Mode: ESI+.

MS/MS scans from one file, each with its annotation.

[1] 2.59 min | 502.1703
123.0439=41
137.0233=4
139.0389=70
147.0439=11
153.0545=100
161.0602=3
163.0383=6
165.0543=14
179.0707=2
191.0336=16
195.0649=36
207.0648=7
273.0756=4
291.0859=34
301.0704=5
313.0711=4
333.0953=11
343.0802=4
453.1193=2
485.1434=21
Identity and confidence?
Ion formula C25H28NO10+; adduct and structure open. Class: Flavonoids. Estimated probability 1.00.
Peak formulas, by exact mass: 485.1434 C25H25O10+ (NH3 lost) | 301.0704 C16H13O6+ | 291.0859 C15H15O6+ | 273.0756 C15H13O5+ | 207.0648 C11H11O4+ | 195.0649 C10H11O4+ | 191.0336 C10H7O4+ | 165.0543 C9H9O3+ | 163.0383 C9H7O3+ | 153.0545 C8H9O3+ | 147.0439 C9H7O2+ | 139.0389 C7H7O3+ | 123.0439 C7H7O2+

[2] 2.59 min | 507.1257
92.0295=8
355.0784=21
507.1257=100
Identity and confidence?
C25H24NaO10+; most likely C25H24O10 as [M+Na]+. No structure assigned. Class: Flavonoids. Another ion of the same compound would help confirm this. Estimated probability 0.93.
Peak formulas, by exact mass: 507.1257 precursor | 355.0784 C17H16NaO7+

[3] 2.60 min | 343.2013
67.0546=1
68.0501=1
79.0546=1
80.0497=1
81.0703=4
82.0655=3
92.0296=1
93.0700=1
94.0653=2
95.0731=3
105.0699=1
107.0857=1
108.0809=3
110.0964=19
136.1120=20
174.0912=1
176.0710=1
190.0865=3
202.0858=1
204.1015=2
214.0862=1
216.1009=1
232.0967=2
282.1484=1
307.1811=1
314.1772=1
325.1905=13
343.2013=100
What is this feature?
Ion formula C20H27N2O3+; adduct and structure open. Estimated probability 1.00.
Peak formulas, by exact mass: 343.2013 precursor | 325.1905 C20H25N2O2+ (H2O lost) | 307.1811 C20H23N2O+ (2 H2O lost) | 282.1484 C18H20NO2+ (C2H7NO lost) | 232.0967 C13H14NO3+ | 204.1015 C12H14NO2+ | 202.0858 C12H12NO2+ | 190.0865 C11H12NO2+ | 174.0912 C11H12NO+ | 136.1120 C9H14N+ | 110.0964 C7H12N+ | 108.0809 C7H10N+ | 105.0699 C8H9+ | 94.0653 C6H8N+ | 93.0700 C7H9+ | 82.0655 C5H8N+ | 81.0703 C6H9+ | 79.0546 C6H7+ | 68.0501 C4H6N+ | 67.0546 C5H7+

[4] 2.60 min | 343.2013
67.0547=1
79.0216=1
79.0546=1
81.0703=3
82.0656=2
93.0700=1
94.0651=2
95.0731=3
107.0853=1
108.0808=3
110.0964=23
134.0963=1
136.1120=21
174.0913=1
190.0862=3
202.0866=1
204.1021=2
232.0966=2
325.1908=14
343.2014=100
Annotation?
Ion formula C20H27N2O3+; adduct and structure open. Estimated probability 1.00.
Peak formulas, by exact mass: 343.2014 precursor | 325.1908 C20H25N2O2+ (H2O lost) | 232.0966 C13H14NO3+ | 204.1021 C12H14NO2+ | 202.0866 C12H12NO2+ | 190.0862 C11H12NO2+ | 174.0913 C11H12NO+ | 136.1120 C9H14N+ | 134.0963 C9H12N+ | 110.0964 C7H12N+ | 108.0808 C7H10N+ | 107.0853 C8H11+ | 94.0651 C6H8N+ | 93.0700 C7H9+ | 82.0656 C5H8N+ | 81.0703 C6H9+ | 79.0546 C6H7+ | 67.0547 C5H7+

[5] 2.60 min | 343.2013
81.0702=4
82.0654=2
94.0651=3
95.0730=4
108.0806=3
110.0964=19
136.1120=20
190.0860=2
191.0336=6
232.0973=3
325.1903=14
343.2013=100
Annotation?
Ion formula C20H27N2O3+; adduct and structure open. Estimated probability 1.00.
Peak formulas, by exact mass: 343.2013 precursor | 325.1903 C20H25N2O2+ (H2O lost) | 232.0973 C13H14NO3+ | 190.0860 C11H12NO2+ | 136.1120 C9H14N+ | 110.0964 C7H12N+ | 108.0806 C7H10N+ | 94.0651 C6H8N+ | 82.0654 C5H8N+ | 81.0702 C6H9+

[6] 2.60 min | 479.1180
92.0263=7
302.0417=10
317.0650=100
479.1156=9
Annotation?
Ion formula C22H23O12+; adduct and structure open. Class: Flavonoids. Estimated probability 1.00.
Peak formulas, by exact mass: 479.1156 precursor | 317.0650 C16H13O7+ | 302.0417 C15H10O7+•

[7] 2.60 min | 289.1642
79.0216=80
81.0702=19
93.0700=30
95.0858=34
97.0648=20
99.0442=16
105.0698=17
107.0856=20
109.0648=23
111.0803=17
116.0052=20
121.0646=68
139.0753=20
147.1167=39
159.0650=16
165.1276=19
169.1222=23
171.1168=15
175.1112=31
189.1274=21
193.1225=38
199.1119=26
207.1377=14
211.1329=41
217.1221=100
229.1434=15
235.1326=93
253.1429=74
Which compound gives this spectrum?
C14H25O6+; most likely C14H24O6 as [M+H]+. No structure assigned. Estimated probability 0.93.
Peak formulas, by exact mass: 253.1429 C14H21O4+ (2 H2O lost) | 235.1326 C14H19O3+ (3 H2O lost) | 229.1434 C12H21O4+ (C2H4O2 lost) | 217.1221 C14H17O2+ (H8O4 lost) | 211.1329 C12H19O3+ (C2H6O3 lost) | 207.1377 C13H19O2+ (CH6O4 lost) | 199.1119 C14H15O+ (H10O5 lost) | 193.1225 C12H17O2+ (C2H8O4 lost) | 189.1274 C13H17O+ | 175.1112 C12H15O+ | 171.1168 C13H15+ | 169.1222 C10H17O2+ | 165.1276 C11H17O+ | 159.0650 C7H11O4+ | 147.1167 C11H15+ | 139.0753 C8H11O2+ | 121.0646 C8H9O+ | 111.0803 C7H11O+ | 109.0648 C7H9O+ | 107.0856 C8H11+ | 105.0698 C8H9+ | 99.0442 C5H7O2+ | 97.0648 C6H9O+ | 95.0858 C7H11+ | 93.0700 C7H9+ | 81.0702 C6H9+
Structure candidates for C14H24O6 [M+H]+, most likely first: 3,10-dihydroxy-4,9-dimethyldodec-6-enedioic acid, CC(CC=CCC(C)C(O)CC(=O)O)C(O)CC(=O)O (0.32) | not listed (0.68)

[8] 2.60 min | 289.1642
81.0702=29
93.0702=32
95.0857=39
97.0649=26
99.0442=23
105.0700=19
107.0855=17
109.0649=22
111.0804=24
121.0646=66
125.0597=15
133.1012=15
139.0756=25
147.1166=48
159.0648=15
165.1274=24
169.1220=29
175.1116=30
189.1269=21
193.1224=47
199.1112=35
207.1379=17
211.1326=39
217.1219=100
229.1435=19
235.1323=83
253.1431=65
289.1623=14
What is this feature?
Ion formula C14H25O6+; adduct and structure open. Estimated probability 1.00.
Peak formulas, by exact mass: 289.1623 precursor | 253.1431 C14H21O4+ (2 H2O lost) | 235.1323 C14H19O3+ (3 H2O lost) | 229.1435 C12H21O4+ (C2H4O2 lost) | 217.1219 C14H17O2+ (H8O4 lost) | 211.1326 C12H19O3+ (C2H6O3 lost) | 207.1379 C13H19O2+ (CH6O4 lost) | 199.1112 C14H15O+ (H10O5 lost) | 193.1224 C12H17O2+ (C2H8O4 lost) | 189.1269 C13H17O+ | 175.1116 C12H15O+ | 169.1220 C10H17O2+ | 165.1274 C11H17O+ | 159.0648 C7H11O4+ | 147.1166 C11H15+ | 139.0756 C8H11O2+ | 133.1012 C10H13+ | 125.0597 C7H9O2+ | 121.0646 C8H9O+ | 111.0804 C7H11O+ | 109.0649 C7H9O+ | 107.0855 C8H11+ | 105.0700 C8H9+ | 99.0442 C5H7O2+ | 97.0649 C6H9O+ | 95.0857 C7H11+ | 93.0702 C7H9+ | 81.0702 C6H9+

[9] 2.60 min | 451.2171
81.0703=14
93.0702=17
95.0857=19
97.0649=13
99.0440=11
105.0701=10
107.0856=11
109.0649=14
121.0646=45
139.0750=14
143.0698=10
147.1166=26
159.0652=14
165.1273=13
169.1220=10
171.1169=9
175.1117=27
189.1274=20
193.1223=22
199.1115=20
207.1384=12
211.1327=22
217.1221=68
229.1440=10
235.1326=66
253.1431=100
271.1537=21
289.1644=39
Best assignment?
Ion formula C20H35O11+; adduct and structure open. Estimated probability 0.98.
Peak formulas, by exact mass: 289.1644 C14H25O6+ | 271.1537 C14H23O5+ | 253.1431 C14H21O4+ | 235.1326 C14H19O3+ | 229.1440 C12H21O4+ | 217.1221 C14H17O2+ | 211.1327 C12H19O3+ | 207.1384 C13H19O2+ | 199.1115 C14H15O+ | 193.1223 C12H17O2+ | 189.1274 C13H17O+ | 175.1117 C12H15O+ | 171.1169 C13H15+ | 169.1220 C10H17O2+ | 165.1273 C11H17O+ | 159.0652 C7H11O4+ | 147.1166 C11H15+ | 143.0698 C7H11O3+ | 139.0750 C8H11O2+ | 121.0646 C8H9O+ | 109.0649 C7H9O+ | 107.0856 C8H11+ | 105.0701 C8H9+ | 99.0440 C5H7O2+ | 97.0649 C6H9O+ | 95.0857 C7H11+ | 93.0702 C7H9+ | 81.0703 C6H9+

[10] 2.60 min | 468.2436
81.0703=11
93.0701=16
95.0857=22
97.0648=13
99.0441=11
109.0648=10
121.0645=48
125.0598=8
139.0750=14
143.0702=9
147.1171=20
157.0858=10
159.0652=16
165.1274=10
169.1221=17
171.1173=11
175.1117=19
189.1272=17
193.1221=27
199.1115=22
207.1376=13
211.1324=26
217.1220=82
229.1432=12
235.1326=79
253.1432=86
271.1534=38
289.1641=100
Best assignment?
C20H38NO11+; most likely C20H34O11 as [M+NH4]+. No structure assigned. Estimated probability 0.99.
Peak formulas, by exact mass: 289.1641 C14H25O6+ | 271.1534 C14H23O5+ | 253.1432 C14H21O4+ | 235.1326 C14H19O3+ | 229.1432 C12H21O4+ | 217.1220 C14H17O2+ | 211.1324 C12H19O3+ | 207.1376 C13H19O2+ | 199.1115 C14H15O+ | 193.1221 C12H17O2+ | 189.1272 C13H17O+ | 175.1117 C12H15O+ | 171.1173 C13H15+ | 169.1221 C10H17O2+ | 165.1274 C11H17O+ | 159.0652 C7H11O4+ | 157.0858 C8H13O3+ | 147.1171 C11H15+ | 143.0702 C7H11O3+ | 139.0750 C8H11O2+ | 125.0598 C7H9O2+ | 121.0645 C8H9O+ | 109.0648 C7H9O+ | 99.0441 C5H7O2+ | 97.0648 C6H9O+ | 95.0857 C7H11+ | 93.0701 C7H9+ | 81.0703 C6H9+

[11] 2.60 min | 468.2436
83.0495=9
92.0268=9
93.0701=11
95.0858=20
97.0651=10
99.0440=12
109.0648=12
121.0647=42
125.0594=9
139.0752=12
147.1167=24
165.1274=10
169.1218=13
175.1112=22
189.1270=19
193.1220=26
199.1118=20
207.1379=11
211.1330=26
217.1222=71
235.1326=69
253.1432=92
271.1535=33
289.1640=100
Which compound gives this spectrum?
C20H38NO11+; most likely C20H34O11 as [M+NH4]+. No structure assigned. Estimated probability 0.97.
Peak formulas, by exact mass: 289.1640 C14H25O6+ | 271.1535 C14H23O5+ | 253.1432 C14H21O4+ | 235.1326 C14H19O3+ | 217.1222 C14H17O2+ | 211.1330 C12H19O3+ | 207.1379 C13H19O2+ | 199.1118 C14H15O+ | 193.1220 C12H17O2+ | 189.1270 C13H17O+ | 175.1112 C12H15O+ | 169.1218 C10H17O2+ | 165.1274 C11H17O+ | 147.1167 C11H15+ | 139.0752 C8H11O2+ | 125.0594 C7H9O2+ | 121.0647 C8H9O+ | 109.0648 C7H9O+ | 99.0440 C5H7O2+ | 97.0651 C6H9O+ | 95.0858 C7H11+ | 93.0701 C7H9+ | 83.0495 C5H7O+

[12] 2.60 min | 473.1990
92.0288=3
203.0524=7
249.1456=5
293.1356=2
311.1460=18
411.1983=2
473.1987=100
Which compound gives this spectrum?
C20H34NaO11+; most likely C20H34O11 as [M+Na]+. No structure assigned. Estimated probability 0.98.
Peak formulas, by exact mass: 473.1987 precursor | 411.1983 C19H32NaO8+ (CH2O3 lost) | 311.1460 C14H24NaO6+ | 293.1356 C14H22NaO5+ | 249.1456 C13H22NaO3+ | 203.0524 C6H12NaO6+
Structure candidates for C20H34O11 [M+Na]+, most likely first: CC(CC=CCC(C)C(CC(=O)O)OC1OC(CO)C(O)C(O)C1O)C(O)CC(=O)O (0.10) | not listed (0.90)
